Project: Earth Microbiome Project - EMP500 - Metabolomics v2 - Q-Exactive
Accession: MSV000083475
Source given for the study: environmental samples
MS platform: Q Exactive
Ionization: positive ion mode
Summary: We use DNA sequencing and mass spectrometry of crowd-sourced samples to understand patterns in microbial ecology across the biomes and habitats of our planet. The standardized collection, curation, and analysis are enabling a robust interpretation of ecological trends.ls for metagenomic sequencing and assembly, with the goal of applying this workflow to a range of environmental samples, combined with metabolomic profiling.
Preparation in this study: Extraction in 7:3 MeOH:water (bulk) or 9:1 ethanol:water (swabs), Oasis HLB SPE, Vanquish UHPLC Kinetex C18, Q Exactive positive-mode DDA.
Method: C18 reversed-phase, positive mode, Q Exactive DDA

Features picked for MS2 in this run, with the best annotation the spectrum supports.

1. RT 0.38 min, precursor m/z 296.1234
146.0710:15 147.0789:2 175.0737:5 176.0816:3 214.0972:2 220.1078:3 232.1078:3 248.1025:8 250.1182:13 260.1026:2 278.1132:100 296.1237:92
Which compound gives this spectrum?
Likely formula C13H17N3O5 ([M+H]+, ion C13H18N3O5+).

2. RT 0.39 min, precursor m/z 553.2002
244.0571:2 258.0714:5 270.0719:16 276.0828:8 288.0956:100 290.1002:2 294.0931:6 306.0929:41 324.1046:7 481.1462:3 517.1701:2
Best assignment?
Unknown.

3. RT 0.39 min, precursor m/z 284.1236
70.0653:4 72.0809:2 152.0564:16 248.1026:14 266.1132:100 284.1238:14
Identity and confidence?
Likely formula C12H17N3O5 ([M+H]+, ion C12H18N3O5+).
Candidates for C12H17N3O5 [M+H]+, with the chance of each: Cyclopetide 2, O=C(O)CCC1N=C(O)C2CCCN2C(=O)CN=C1O: 13%; none of these: 87%

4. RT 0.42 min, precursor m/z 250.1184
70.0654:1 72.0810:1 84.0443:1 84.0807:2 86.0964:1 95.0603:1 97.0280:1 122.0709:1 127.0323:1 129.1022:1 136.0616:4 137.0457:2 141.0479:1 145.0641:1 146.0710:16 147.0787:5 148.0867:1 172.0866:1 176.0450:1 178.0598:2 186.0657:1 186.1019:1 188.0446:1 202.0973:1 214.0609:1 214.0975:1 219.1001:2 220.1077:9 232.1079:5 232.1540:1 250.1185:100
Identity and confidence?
Tentative composition C12H16N3O3+.

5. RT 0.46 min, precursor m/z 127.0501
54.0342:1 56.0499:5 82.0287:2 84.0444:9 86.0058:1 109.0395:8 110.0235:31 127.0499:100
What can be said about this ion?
[M+H]+ of Thymine (C5H6N2O2); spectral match. n1cc(C)c(O)nc1O. Compound class: Diazines.

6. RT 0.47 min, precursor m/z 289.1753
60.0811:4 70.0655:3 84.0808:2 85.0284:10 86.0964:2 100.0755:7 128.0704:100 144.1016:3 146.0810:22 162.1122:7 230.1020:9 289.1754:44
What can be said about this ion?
Tentative composition C13H25N2O5+.
Candidates for C13H24N2O5 [M+H]+, with the chance of each: CN(C)C(=O)CCC(=O)OC(CC(=O)[O-])C[N+](C)(C)C (in silico): 12%; none of these: 88%

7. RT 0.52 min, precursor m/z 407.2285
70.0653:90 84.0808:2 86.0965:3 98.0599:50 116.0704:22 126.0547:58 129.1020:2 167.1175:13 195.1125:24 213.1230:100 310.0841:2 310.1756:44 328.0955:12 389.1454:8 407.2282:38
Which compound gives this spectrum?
Likely formula C20H30N4O5 ([M+H]+, ion C20H31N4O5+).
Candidates for C20H30N4O5 [M+H]+, with the chance of each: O=C(O)C1CCCN1C(=O)C1CCCN1C(=O)C1CCCN1C(=O)C1CCCN1 (in silico): 22%; O=C(OC(=O)C1CCCN1C(=O)C1CCCN1)C1CCCN1C(=O)C1CCCN1: 4%; none of these: 74%

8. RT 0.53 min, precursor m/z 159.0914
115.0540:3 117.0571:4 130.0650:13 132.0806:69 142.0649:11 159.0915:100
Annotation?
Likely formula C10H10N2 ([M+H]+, ion C10H11N2+).
Candidates for C10H10N2 [M+H]+, with the chance of each: 1,2,3,4-tetrahydropyrrolo[2,3-b]indole, c1ccc2c3c([nH]c2c1)NCC3: 15%; none of these: 85%

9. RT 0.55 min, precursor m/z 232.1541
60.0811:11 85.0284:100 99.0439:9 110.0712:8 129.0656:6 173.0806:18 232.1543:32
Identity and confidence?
CAR 4:0, C11H22NO4, [M]+ (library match).

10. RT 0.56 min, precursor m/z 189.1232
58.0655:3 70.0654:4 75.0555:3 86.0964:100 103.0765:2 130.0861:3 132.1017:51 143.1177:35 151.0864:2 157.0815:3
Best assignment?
Level 3: related to the [M+H]+ ion of Gly-Val, CC(C)C(NC(=O)CN)C(=O)O, with +CH2 (+14.0157 Da). Formula C8H16N2O3, [M+H]+. Probably one more CH2 (methylated form or homolog); the site is not known.

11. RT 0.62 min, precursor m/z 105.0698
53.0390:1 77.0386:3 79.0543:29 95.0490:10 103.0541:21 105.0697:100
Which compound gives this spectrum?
Composition C8H9+; not identified further.

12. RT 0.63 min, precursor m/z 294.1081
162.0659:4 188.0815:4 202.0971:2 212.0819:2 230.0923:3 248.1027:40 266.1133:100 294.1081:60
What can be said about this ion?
Composition C13H16N3O5+; not identified further.

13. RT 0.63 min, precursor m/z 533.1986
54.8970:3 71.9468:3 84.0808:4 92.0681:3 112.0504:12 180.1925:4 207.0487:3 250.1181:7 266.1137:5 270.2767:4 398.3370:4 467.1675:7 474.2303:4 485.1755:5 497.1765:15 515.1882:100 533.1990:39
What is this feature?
Composition C25H34NaO11+; not identified further.

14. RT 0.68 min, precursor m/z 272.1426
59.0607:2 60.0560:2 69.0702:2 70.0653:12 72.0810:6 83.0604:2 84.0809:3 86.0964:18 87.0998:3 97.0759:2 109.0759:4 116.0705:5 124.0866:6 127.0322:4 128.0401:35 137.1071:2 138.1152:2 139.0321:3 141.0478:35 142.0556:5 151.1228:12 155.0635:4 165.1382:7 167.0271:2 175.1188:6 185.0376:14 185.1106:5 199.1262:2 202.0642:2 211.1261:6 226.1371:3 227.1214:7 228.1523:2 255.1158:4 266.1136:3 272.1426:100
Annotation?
Formula C12H21N3O2S ([M+H]+), rings plus double bonds: 4. No structure assigned.

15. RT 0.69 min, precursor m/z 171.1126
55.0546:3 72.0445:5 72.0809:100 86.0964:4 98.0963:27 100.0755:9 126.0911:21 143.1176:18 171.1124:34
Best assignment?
Composition C8H15N2O2+; not identified further. Class: Carboxylic acids and derivatives.

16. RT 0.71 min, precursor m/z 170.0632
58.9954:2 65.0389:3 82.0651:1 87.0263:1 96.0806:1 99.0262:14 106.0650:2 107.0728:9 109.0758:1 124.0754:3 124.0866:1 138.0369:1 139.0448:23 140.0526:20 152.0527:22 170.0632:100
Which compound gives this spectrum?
Composition C8H12NOS+; not identified further.

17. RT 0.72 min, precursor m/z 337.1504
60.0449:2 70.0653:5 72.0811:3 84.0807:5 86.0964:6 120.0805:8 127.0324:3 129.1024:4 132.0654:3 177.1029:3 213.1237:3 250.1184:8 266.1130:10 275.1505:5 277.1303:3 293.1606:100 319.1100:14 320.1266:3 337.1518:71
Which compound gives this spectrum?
Likely formula C15H20N4O5 ([M+H]+, ion C15H21N4O5+).

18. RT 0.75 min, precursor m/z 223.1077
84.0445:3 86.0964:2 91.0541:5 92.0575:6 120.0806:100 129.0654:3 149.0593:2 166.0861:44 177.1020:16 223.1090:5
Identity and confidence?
Level 2: Glycyl-L-phenylalanine | C11H14N2O3 | [M+H]+ | NCC(=O)NC(Cc1ccccc1)C(=O)O
